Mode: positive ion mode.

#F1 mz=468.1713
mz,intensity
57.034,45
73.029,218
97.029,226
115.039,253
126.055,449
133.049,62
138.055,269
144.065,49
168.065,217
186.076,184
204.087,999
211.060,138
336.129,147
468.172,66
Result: Composition C18H30NO13+; not identified further. Confidence 0.97. RT = 6.6 min.
Fragment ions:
- 468.172: C18H30NO13+ precursor
- 336.129: C13H22NO9+
- 211.060: C10H11O5+
- 204.087: C8H14NO5+
- 186.076: C8H12NO4+
- 168.065: C8H10NO3+
- 144.065: C6H10NO3+
- 138.055: C7H8NO2+
- 133.049: C5H9O4+
- 126.055: C6H8NO2+
- 115.039: C5H7O3+
- 97.029: C5H5O2+
- 73.029: C3H5O2+
- 57.034: C3H5O+

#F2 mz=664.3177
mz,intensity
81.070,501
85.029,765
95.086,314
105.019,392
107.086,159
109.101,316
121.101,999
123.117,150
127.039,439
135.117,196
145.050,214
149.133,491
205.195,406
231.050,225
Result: Ion C30H50NO15+, likely [M+NH4]+ of C30H46O15; structure open. Confidence 0.99. RT = 6.6 min.
Fragment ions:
- 231.050: C9H11O7+
- 205.195: C15H25+
- 149.133: C11H17+
- 145.050: C6H9O4+
- 135.117: C10H15+
- 127.039: C6H7O3+
- 123.117: C9H15+
- 121.101: C9H13+
- 109.101: C8H13+
- 107.086: C8H11+
- 105.019: C3H5O4+
- 95.086: C7H11+
- 85.029: C4H5O2+
- 81.070: C6H9+

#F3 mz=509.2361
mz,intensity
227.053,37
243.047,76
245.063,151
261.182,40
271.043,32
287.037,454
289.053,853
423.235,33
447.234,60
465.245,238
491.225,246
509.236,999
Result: Ion C24H38NaO10+, likely [M+Na]+ of C24H38O10; structure open. Confidence 0.97. RT = 6.6 min.
Fragment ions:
- 509.236: C24H38NaO10+ precursor
- 491.225: C24H36NaO9+ (H2O lost)
- 465.245: C23H38NaO8+ (CO2 lost)
- 289.053: C9H14NaO9+
- 287.037: C9H12NaO9+
- 245.063: C8H14NaO7+
- 243.047: C8H12NaO7+
- 227.053: C8H12NaO6+

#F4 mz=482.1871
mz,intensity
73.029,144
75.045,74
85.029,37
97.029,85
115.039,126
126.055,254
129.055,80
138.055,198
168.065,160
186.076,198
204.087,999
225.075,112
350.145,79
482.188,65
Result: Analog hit: Glycan Le-A Trisaccharide | CC(=O)NC1C(O)OC(CO)C(OC2OC(C)C(O)C(O)C2O)C1OC1OC(CO)C(O)C(O)C1O | [M+H-H2O]+ | delta -30.0106 | -CH2O. 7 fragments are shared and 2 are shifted. That gives C19H32NO13+. The scaffold is a hypothesis. RT = 6.6 min.
Fragment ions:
- 482.188: C19H32NO13+ precursor
- 204.087: C8H14NO5+
- 186.076: C8H12NO4+
- 168.065: C8H10NO3+
- 138.055: C7H8NO2+
- 126.055: C6H8NO2+
- 115.039: C5H7O3+
- 97.029: C5H5O2+

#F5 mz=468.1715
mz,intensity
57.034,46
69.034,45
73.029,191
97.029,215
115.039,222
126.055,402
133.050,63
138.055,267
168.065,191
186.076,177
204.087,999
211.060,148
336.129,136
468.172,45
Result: Composition C18H30NO13+; not identified further. Confidence 0.97. RT = 6.7 min.
Fragment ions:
- 468.172: C18H30NO13+ precursor
- 336.129: C13H22NO9+
- 211.060: C10H11O5+
- 204.087: C8H14NO5+
- 186.076: C8H12NO4+
- 168.065: C8H10NO3+
- 138.055: C7H8NO2+
- 133.050: C5H9O4+
- 126.055: C6H8NO2+
- 115.039: C5H7O3+
- 97.029: C5H5O2+
- 73.029: C3H5O2+
- 69.034: C4H5O+
- 57.034: C3H5O+

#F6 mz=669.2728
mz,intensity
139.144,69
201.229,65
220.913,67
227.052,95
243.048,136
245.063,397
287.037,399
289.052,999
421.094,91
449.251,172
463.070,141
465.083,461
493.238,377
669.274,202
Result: Ion C30H46NaO15+, likely [M+Na]+ of C30H46O15; structure open. This ion alone may not settle the call. Confidence 0.92. RT = 6.7 min.
Fragment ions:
- 669.274: C30H46NaO15+ precursor
- 463.070: C15H20NaO15+
- 449.251: C23H38NaO7+
- 421.094: C14H22NaO13+
- 289.052: C9H14NaO9+
- 287.037: C9H12NaO9+
- 245.063: C8H14NaO7+
- 243.048: C8H12NaO7+
- 227.052: C8H12NaO6+

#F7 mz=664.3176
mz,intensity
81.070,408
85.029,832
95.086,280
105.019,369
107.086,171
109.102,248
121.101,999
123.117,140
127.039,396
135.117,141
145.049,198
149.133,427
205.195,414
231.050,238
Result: Ion C30H50NO15+, likely [M+NH4]+ of C30H46O15; structure open. Confidence 0.99. RT = 6.7 min.
Fragment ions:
- 231.050: C9H11O7+
- 205.195: C15H25+
- 149.133: C11H17+
- 145.049: C6H9O4+
- 135.117: C10H15+
- 127.039: C6H7O3+
- 123.117: C9H15+
- 121.101: C9H13+
- 109.102: C8H13+
- 107.086: C8H11+
- 105.019: C3H5O4+
- 95.086: C7H11+
- 85.029: C4H5O2+
- 81.070: C6H9+

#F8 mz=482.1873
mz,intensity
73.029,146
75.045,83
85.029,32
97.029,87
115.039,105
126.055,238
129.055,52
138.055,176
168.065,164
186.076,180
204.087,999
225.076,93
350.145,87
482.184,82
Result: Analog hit: Glycan Le-A Trisaccharide | CC(=O)NC1C(O)OC(CO)C(OC2OC(C)C(O)C(O)C2O)C1OC1OC(CO)C(O)C(O)C1O | [M+H-H2O]+ | delta -30.0106 | -CH2O. (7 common, 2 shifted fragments) That gives C19H32NO13+. The scaffold is a hypothesis. RT = 6.7 min.
Fragment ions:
- 482.184: C19H32NO13+ precursor
- 204.087: C8H14NO5+
- 186.076: C8H12NO4+
- 168.065: C8H10NO3+
- 138.055: C7H8NO2+
- 126.055: C6H8NO2+
- 115.039: C5H7O3+
- 97.029: C5H5O2+

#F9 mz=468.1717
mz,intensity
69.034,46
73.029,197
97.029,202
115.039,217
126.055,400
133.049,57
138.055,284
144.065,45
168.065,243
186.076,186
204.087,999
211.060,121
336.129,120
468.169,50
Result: Composition C18H30NO13+; not identified further. Confidence 0.97. RT = 6.7 min.
Chance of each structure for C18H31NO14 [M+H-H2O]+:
- CC(=O)NC1C(O)OC(COC2OCC(O)C(O)C2OC2OCC(O)C(O)C2O)C(O)C1O: 0.27
- CC(=O)NC1C(O)OC(COC2OCC(OC3OCC(O)C(O)C3O)C(O)C2O)C(O)C1O (in silico): 0.03
- something else: 0.70
Fragment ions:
- 468.169: C18H30NO13+ precursor
- 336.129: C13H22NO9+
- 211.060: C10H11O5+
- 204.087: C8H14NO5+
- 186.076: C8H12NO4+
- 168.065: C8H10NO3+
- 144.065: C6H10NO3+
- 138.055: C7H8NO2+
- 133.049: C5H9O4+
- 126.055: C6H8NO2+
- 115.039: C5H7O3+
- 97.029: C5H5O2+
- 73.029: C3H5O2+
- 69.034: C4H5O+

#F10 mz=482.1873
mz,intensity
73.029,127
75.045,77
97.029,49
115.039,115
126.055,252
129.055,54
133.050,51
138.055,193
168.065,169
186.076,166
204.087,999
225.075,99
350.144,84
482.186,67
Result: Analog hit: Glycan Le-A Trisaccharide | CC(=O)NC1C(O)OC(CO)C(OC2OC(C)C(O)C(O)C2O)C1OC1OC(CO)C(O)C(O)C1O | [M+H-H2O]+ | delta -30.0106 | -CH2O. 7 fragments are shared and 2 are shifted. Ion formula C19H32NO13+. Treat the relationship as a lead only. RT = 6.7 min.
Fragment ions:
- 482.186: C19H32NO13+ precursor
- 204.087: C8H14NO5+
- 186.076: C8H12NO4+
- 168.065: C8H10NO3+
- 138.055: C7H8NO2+
- 126.055: C6H8NO2+
- 115.039: C5H7O3+
- 97.029: C5H5O2+

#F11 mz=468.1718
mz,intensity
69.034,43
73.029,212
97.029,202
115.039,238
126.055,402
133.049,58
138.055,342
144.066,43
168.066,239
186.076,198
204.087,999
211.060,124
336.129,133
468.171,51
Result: Composition C18H30NO13+; not identified further. Confidence 0.97. RT = 6.7 min.
Chance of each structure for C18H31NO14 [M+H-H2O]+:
- CC(=O)NC1C(O)OC(COC2OCC(O)C(O)C2OC2OCC(O)C(O)C2O)C(O)C1O: 0.27
- CC(=O)NC1C(O)OC(COC2OCC(OC3OCC(O)C(O)C3O)C(O)C2O)C(O)C1O (in silico): 0.03
- something else: 0.70
Fragment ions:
- 468.171: C18H30NO13+ precursor
- 336.129: C13H22NO9+
- 211.060: C10H11O5+
- 204.087: C8H14NO5+
- 186.076: C8H12NO4+
- 168.066: C8H10NO3+
- 144.066: C6H10NO3+
- 138.055: C7H8NO2+
- 133.049: C5H9O4+
- 126.055: C6H8NO2+
- 115.039: C5H7O3+
- 97.029: C5H5O2+
- 73.029: C3H5O2+
- 69.034: C4H5O+

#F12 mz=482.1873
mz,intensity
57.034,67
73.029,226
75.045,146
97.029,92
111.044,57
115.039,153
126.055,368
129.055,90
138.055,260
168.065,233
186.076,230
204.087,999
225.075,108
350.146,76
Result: Composition C19H32NO13+; not identified further. Class: Organooxygen compounds. Confidence 1.00. RT = 6.7 min.
Fragment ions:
- 350.146: C14H24NO9+
- 204.087: C8H14NO5+
- 186.076: C8H12NO4+
- 168.065: C8H10NO3+
- 138.055: C7H8NO2+
- 129.055: C6H9O3+
- 126.055: C6H8NO2+
- 115.039: C5H7O3+
- 111.044: C6H7O2+
- 97.029: C5H5O2+
- 75.045: C3H7O2+
- 73.029: C3H5O2+
- 57.034: C3H5O+

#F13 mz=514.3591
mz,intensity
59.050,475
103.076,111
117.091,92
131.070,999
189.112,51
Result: Ion C24H52NO10+, likely [M+NH4]+ of C24H48O10; structure open. Confidence 0.98. RT = 6.7 min.
Chance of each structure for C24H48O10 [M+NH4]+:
- CC(O)COC(C)COC(C)COC(C)COC(C)COC(C)COC(C)COC(C)C(=O)O (in silico): 0.16
- CC(O)COC(C)COC(C)COC(C)C(=O)OC(C)COC(C)COC(C)COC(C)CO: 0.08
- CC(O)COC(C)COC(C)COC(C)COC(C)COC(C)COC(C)COCCC(=O)O: 0.04
- something else: 0.72
Fragment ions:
- 189.112: C9H17O4+
- 131.070: C6H11O3+
- 117.091: C6H13O2+
- 103.076: C5H11O2+
- 59.050: C3H7O+

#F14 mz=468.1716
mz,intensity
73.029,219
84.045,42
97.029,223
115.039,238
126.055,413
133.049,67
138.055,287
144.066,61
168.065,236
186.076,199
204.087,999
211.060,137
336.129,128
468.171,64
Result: Composition C18H30NO13+; not identified further. Class: Organooxygen compounds. Confidence 0.97. RT = 6.7 min.
Fragment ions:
- 468.171: C18H30NO13+ precursor
- 336.129: C13H22NO9+
- 211.060: C10H11O5+
- 204.087: C8H14NO5+
- 186.076: C8H12NO4+
- 168.065: C8H10NO3+
- 144.066: C6H10NO3+
- 138.055: C7H8NO2+
- 133.049: C5H9O4+
- 126.055: C6H8NO2+
- 115.039: C5H7O3+
- 97.029: C5H5O2+
- 84.045: C4H6NO+
- 73.029: C3H5O2+

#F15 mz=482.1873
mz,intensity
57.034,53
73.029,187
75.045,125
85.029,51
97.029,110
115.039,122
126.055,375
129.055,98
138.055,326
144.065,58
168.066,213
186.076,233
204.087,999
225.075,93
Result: Composition C19H32NO13+; not identified further. Confidence 1.00. RT = 6.7 min.
Fragment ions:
- 225.075: C11H13O5+
- 204.087: C8H14NO5+
- 186.076: C8H12NO4+
- 168.066: C8H10NO3+
- 144.065: C6H10NO3+
- 138.055: C7H8NO2+
- 129.055: C6H9O3+
- 126.055: C6H8NO2+
- 115.039: C5H7O3+
- 97.029: C5H5O2+
- 85.029: C4H5O2+
- 75.045: C3H7O2+
- 73.029: C3H5O2+
- 57.034: C3H5O+

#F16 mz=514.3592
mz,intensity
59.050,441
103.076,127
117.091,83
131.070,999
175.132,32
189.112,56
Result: Ion C24H52NO10+, likely [M+NH4]+ of C24H48O10; structure open. Confidence 0.98. RT = 6.7 min.
Chance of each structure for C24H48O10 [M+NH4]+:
- CC(O)COC(C)COC(C)COC(C)COC(C)COC(C)COC(C)COC(C)C(=O)O (in silico): 0.16
- CC(O)COC(C)COC(C)COC(C)C(=O)OC(C)COC(C)COC(C)COC(C)CO: 0.08
- CC(O)COC(C)COC(C)COC(C)COC(C)COC(C)COC(C)COCCC(=O)O: 0.04
- something else: 0.72
Fragment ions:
- 189.112: C9H17O4+
- 131.070: C6H11O3+
- 117.091: C6H13O2+
- 103.076: C5H11O2+
- 59.050: C3H7O+

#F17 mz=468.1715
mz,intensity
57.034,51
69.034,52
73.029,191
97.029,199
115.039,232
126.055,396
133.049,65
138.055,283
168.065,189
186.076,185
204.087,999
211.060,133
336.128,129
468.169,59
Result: Composition C18H30NO13+; not identified further. Confidence 0.97. RT = 6.7 min.
Fragment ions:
- 468.169: C18H30NO13+ precursor
- 336.128: C13H22NO9+
- 211.060: C10H11O5+
- 204.087: C8H14NO5+
- 186.076: C8H12NO4+
- 168.065: C8H10NO3+
- 138.055: C7H8NO2+
- 133.049: C5H9O4+
- 126.055: C6H8NO2+
- 115.039: C5H7O3+
- 97.029: C5H5O2+
- 73.029: C3H5O2+
- 69.034: C4H5O+
- 57.034: C3H5O+

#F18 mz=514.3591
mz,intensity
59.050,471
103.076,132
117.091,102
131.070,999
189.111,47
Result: Ion C24H52NO10+, likely [M+NH4]+ of C24H48O10; structure open. Confidence 0.98. RT = 6.7 min.
Chance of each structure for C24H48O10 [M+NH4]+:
- CC(O)COC(C)COC(C)COC(C)COC(C)COC(C)COC(C)COC(C)C(=O)O (in silico): 0.16
- CC(O)COC(C)COC(C)COC(C)C(=O)OC(C)COC(C)COC(C)COC(C)CO: 0.08
- CC(O)COC(C)COC(C)COC(C)COC(C)COC(C)COC(C)COCCC(=O)O: 0.04
- something else: 0.72
Fragment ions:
- 131.070: C6H11O3+
- 117.091: C6H13O2+
- 103.076: C5H11O2+
- 59.050: C3H7O+

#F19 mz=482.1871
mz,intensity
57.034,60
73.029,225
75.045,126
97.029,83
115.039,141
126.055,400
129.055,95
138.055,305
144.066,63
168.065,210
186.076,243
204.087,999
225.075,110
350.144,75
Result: Composition C19H32NO13+; not identified further. Confidence 1.00. RT = 6.7 min.
Fragment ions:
- 350.144: C14H24NO9+
- 204.087: C8H14NO5+
- 186.076: C8H12NO4+
- 168.065: C8H10NO3+
- 144.066: C6H10NO3+
- 138.055: C7H8NO2+
- 129.055: C6H9O3+
- 126.055: C6H8NO2+
- 115.039: C5H7O3+
- 97.029: C5H5O2+
- 75.045: C3H7O2+
- 73.029: C3H5O2+
- 57.034: C3H5O+

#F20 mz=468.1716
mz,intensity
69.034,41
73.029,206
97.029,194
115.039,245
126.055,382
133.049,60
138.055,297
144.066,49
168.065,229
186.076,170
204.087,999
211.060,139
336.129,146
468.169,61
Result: Composition C18H30NO13+; not identified further. Class: Organooxygen compounds. Confidence 0.97. RT = 6.8 min.
Fragment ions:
- 468.169: C18H30NO13+ precursor
- 336.129: C13H22NO9+
- 211.060: C10H11O5+
- 204.087: C8H14NO5+
- 186.076: C8H12NO4+
- 168.065: C8H10NO3+
- 144.066: C6H10NO3+
- 138.055: C7H8NO2+
- 133.049: C5H9O4+
- 126.055: C6H8NO2+
- 115.039: C5H7O3+
- 97.029: C5H5O2+
- 73.029: C3H5O2+
- 69.034: C4H5O+

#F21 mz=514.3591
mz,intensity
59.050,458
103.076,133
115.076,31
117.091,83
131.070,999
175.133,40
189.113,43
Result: Ion C24H52NO10+, likely [M+NH4]+ of C24H48O10; structure open. Confidence 0.98. RT = 6.8 min.
Chance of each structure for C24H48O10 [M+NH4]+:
- CC(O)COC(C)COC(C)COC(C)COC(C)COC(C)COC(C)COC(C)C(=O)O (in silico): 0.16
- CC(O)COC(C)COC(C)COC(C)C(=O)OC(C)COC(C)COC(C)COC(C)CO: 0.08
- CC(O)COC(C)COC(C)COC(C)COC(C)COC(C)COC(C)COCCC(=O)O: 0.04
- something else: 0.72
Fragment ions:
- 189.113: C9H17O4+
- 131.070: C6H11O3+
- 117.091: C6H13O2+
- 103.076: C5H11O2+
- 59.050: C3H7O+

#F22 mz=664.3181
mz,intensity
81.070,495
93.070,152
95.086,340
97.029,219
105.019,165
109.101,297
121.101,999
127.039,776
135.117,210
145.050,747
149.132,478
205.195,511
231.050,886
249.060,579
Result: Ion C30H50NO15+, likely [M+NH4]+ of C30H46O15; structure open. Confidence 0.97. RT = 6.8 min.
Fragment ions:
- 249.060: C9H13O8+
- 231.050: C9H11O7+
- 205.195: C15H25+
- 149.132: C11H17+
- 145.050: C6H9O4+
- 135.117: C10H15+
- 127.039: C6H7O3+
- 121.101: C9H13+
- 109.101: C8H13+
- 105.019: C3H5O4+
- 97.029: C5H5O2+
- 95.086: C7H11+
- 93.070: C7H9+
- 81.070: C6H9+

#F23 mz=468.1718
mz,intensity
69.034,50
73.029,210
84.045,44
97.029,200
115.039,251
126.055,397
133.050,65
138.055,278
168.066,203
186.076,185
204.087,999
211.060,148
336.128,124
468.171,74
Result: Composition C18H30NO13+; not identified further. Confidence 0.97. RT = 6.8 min.
Chance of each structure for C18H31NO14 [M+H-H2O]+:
- CC(=O)NC1C(O)OC(COC2OCC(O)C(O)C2OC2OCC(O)C(O)C2O)C(O)C1O: 0.27
- CC(=O)NC1C(O)OC(COC2OCC(OC3OCC(O)C(O)C3O)C(O)C2O)C(O)C1O (in silico): 0.03
- something else: 0.70
Fragment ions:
- 468.171: C18H30NO13+ precursor
- 336.128: C13H22NO9+
- 211.060: C10H11O5+
- 204.087: C8H14NO5+
- 186.076: C8H12NO4+
- 168.066: C8H10NO3+
- 138.055: C7H8NO2+
- 133.050: C5H9O4+
- 126.055: C6H8NO2+
- 115.039: C5H7O3+
- 97.029: C5H5O2+
- 84.045: C4H6NO+
- 73.029: C3H5O2+
- 69.034: C4H5O+

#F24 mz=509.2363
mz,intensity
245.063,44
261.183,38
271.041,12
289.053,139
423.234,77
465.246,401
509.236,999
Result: Ion C24H38NaO10+, likely [M+Na]+ of C24H38O10; structure open. Confidence 0.98. RT = 6.8 min.
Fragment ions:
- 509.236: C24H38NaO10+ precursor
- 465.246: C23H38NaO8+ (CO2 lost)
- 423.234: C21H36NaO7+ (C3H2O3 lost)
- 289.053: C9H14NaO9+
- 261.183: C15H26NaO2+
- 245.063: C8H14NaO7+

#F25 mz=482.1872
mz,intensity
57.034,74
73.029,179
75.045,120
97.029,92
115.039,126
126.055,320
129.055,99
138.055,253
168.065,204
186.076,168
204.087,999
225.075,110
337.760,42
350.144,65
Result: Composition C19H32NO13+; not identified further. Class: Organooxygen compounds. Confidence 1.00. RT = 6.8 min.
Fragment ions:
- 350.144: C14H24NO9+
- 204.087: C8H14NO5+
- 186.076: C8H12NO4+
- 168.065: C8H10NO3+
- 138.055: C7H8NO2+
- 129.055: C6H9O3+
- 126.055: C6H8NO2+
- 115.039: C5H7O3+
- 97.029: C5H5O2+
- 75.045: C3H7O2+
- 73.029: C3H5O2+
- 57.034: C3H5O+

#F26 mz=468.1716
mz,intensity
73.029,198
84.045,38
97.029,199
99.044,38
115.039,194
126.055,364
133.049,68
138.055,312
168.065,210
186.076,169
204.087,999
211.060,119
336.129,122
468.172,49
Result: Composition C18H30NO13+; not identified further. Class: Organooxygen compounds. Confidence 0.97. RT = 6.8 min.
Fragment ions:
- 468.172: C18H30NO13+ precursor
- 336.129: C13H22NO9+
- 211.060: C10H11O5+
- 204.087: C8H14NO5+
- 186.076: C8H12NO4+
- 168.065: C8H10NO3+
- 138.055: C7H8NO2+
- 133.049: C5H9O4+
- 126.055: C6H8NO2+
- 115.039: C5H7O3+
- 97.029: C5H5O2+
- 73.029: C3H5O2+

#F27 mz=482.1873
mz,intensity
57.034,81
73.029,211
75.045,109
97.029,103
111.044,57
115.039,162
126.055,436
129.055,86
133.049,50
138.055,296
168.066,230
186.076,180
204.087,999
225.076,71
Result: Composition C19H32NO13+; not identified further. Confidence 1.00. RT = 6.8 min.
Fragment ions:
- 225.076: C11H13O5+
- 204.087: C8H14NO5+
- 186.076: C8H12NO4+
- 168.066: C8H10NO3+
- 138.055: C7H8NO2+
- 133.049: C5H9O4+
- 129.055: C6H9O3+
- 126.055: C6H8NO2+
- 115.039: C5H7O3+
- 111.044: C6H7O2+
- 97.029: C5H5O2+
- 75.045: C3H7O2+
- 73.029: C3H5O2+
- 57.034: C3H5O+

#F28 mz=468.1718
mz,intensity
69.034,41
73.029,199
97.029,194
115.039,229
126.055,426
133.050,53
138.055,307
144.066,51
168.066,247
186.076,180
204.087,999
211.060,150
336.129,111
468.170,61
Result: Composition C18H30NO13+; not identified further. Confidence 0.97. RT = 6.8 min.
Chance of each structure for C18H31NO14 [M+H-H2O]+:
- CC(=O)NC1C(O)OC(COC2OCC(O)C(O)C2OC2OCC(O)C(O)C2O)C(O)C1O: 0.27
- CC(=O)NC1C(O)OC(COC2OCC(OC3OCC(O)C(O)C3O)C(O)C2O)C(O)C1O (in silico): 0.03
- something else: 0.70
Fragment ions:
- 468.170: C18H30NO13+ precursor
- 336.129: C13H22NO9+
- 211.060: C10H11O5+
- 204.087: C8H14NO5+
- 186.076: C8H12NO4+
- 168.066: C8H10NO3+
- 144.066: C6H10NO3+
- 138.055: C7H8NO2+
- 133.050: C5H9O4+
- 126.055: C6H8NO2+
- 115.039: C5H7O3+
- 97.029: C5H5O2+
- 73.029: C3H5O2+
- 69.034: C4H5O+

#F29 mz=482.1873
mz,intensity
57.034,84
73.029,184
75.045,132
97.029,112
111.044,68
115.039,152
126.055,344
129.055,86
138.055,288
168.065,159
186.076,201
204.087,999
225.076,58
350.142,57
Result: Composition C19H32NO13+; not identified further. Class: Organooxygen compounds. Confidence 1.00. RT = 6.8 min.
Fragment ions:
- 225.076: C11H13O5+
- 204.087: C8H14NO5+
- 186.076: C8H12NO4+
- 168.065: C8H10NO3+
- 138.055: C7H8NO2+
- 129.055: C6H9O3+
- 126.055: C6H8NO2+
- 115.039: C5H7O3+
- 111.044: C6H7O2+
- 97.029: C5H5O2+
- 75.045: C3H7O2+
- 73.029: C3H5O2+
- 57.034: C3H5O+

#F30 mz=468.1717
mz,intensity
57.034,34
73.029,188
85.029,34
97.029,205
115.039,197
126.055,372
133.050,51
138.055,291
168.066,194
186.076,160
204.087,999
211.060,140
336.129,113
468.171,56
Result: Composition C18H30NO13+; not identified further. Confidence 0.97. RT = 6.8 min.
Chance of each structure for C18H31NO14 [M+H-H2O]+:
- CC(=O)NC1C(O)OC(COC2OCC(O)C(O)C2OC2OCC(O)C(O)C2O)C(O)C1O: 0.27
- CC(=O)NC1C(O)OC(COC2OCC(OC3OCC(O)C(O)C3O)C(O)C2O)C(O)C1O (in silico): 0.03
- something else: 0.70
Fragment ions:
- 468.171: C18H30NO13+ precursor
- 336.129: C13H22NO9+
- 211.060: C10H11O5+
- 204.087: C8H14NO5+
- 186.076: C8H12NO4+
- 168.066: C8H10NO3+
- 138.055: C7H8NO2+
- 133.050: C5H9O4+
- 126.055: C6H8NO2+
- 115.039: C5H7O3+
- 97.029: C5H5O2+
- 73.029: C3H5O2+

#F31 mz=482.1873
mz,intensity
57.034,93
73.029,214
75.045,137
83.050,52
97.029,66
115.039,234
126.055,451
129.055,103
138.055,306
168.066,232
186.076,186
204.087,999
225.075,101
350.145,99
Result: Composition C19H32NO13+; not identified further. Confidence 1.00. RT = 6.8 min.
Fragment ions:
- 350.145: C14H24NO9+
- 225.075: C11H13O5+
- 204.087: C8H14NO5+
- 186.076: C8H12NO4+
- 168.066: C8H10NO3+
- 138.055: C7H8NO2+
- 129.055: C6H9O3+
- 126.055: C6H8NO2+
- 115.039: C5H7O3+
- 97.029: C5H5O2+
- 83.050: C5H7O+
- 75.045: C3H7O2+
- 73.029: C3H5O2+
- 57.034: C3H5O+

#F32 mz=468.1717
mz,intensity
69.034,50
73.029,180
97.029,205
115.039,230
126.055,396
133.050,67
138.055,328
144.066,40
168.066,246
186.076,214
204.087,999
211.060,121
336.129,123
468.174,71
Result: Composition C18H30NO13+; not identified further. Confidence 0.97. RT = 6.9 min.
Chance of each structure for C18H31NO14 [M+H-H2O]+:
- CC(=O)NC1C(O)OC(COC2OCC(O)C(O)C2OC2OCC(O)C(O)C2O)C(O)C1O: 0.27
- CC(=O)NC1C(O)OC(COC2OCC(OC3OCC(O)C(O)C3O)C(O)C2O)C(O)C1O (in silico): 0.03
- something else: 0.70
Fragment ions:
- 468.174: C18H30NO13+ precursor
- 336.129: C13H22NO9+
- 211.060: C10H11O5+
- 204.087: C8H14NO5+
- 186.076: C8H12NO4+
- 168.066: C8H10NO3+
- 144.066: C6H10NO3+
- 138.055: C7H8NO2+
- 133.050: C5H9O4+
- 126.055: C6H8NO2+
- 115.039: C5H7O3+
- 97.029: C5H5O2+
- 73.029: C3H5O2+
- 69.034: C4H5O+

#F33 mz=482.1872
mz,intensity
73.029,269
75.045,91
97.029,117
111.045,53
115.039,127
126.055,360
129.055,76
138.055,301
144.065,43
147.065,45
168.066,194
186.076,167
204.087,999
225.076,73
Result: Composition C19H32NO13+; not identified further. Class: Organooxygen compounds. Confidence 1.00. RT = 6.9 min.
Fragment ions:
- 225.076: C11H13O5+
- 204.087: C8H14NO5+
- 186.076: C8H12NO4+
- 168.066: C8H10NO3+
- 147.065: C6H11O4+
- 144.065: C6H10NO3+
- 138.055: C7H8NO2+
- 129.055: C6H9O3+
- 126.055: C6H8NO2+
- 115.039: C5H7O3+
- 111.045: C6H7O2+
- 97.029: C5H5O2+
- 75.045: C3H7O2+
- 73.029: C3H5O2+

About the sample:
Source: Albizia julibrissin
Mass spectrometer: Orbitrap Fusion
Study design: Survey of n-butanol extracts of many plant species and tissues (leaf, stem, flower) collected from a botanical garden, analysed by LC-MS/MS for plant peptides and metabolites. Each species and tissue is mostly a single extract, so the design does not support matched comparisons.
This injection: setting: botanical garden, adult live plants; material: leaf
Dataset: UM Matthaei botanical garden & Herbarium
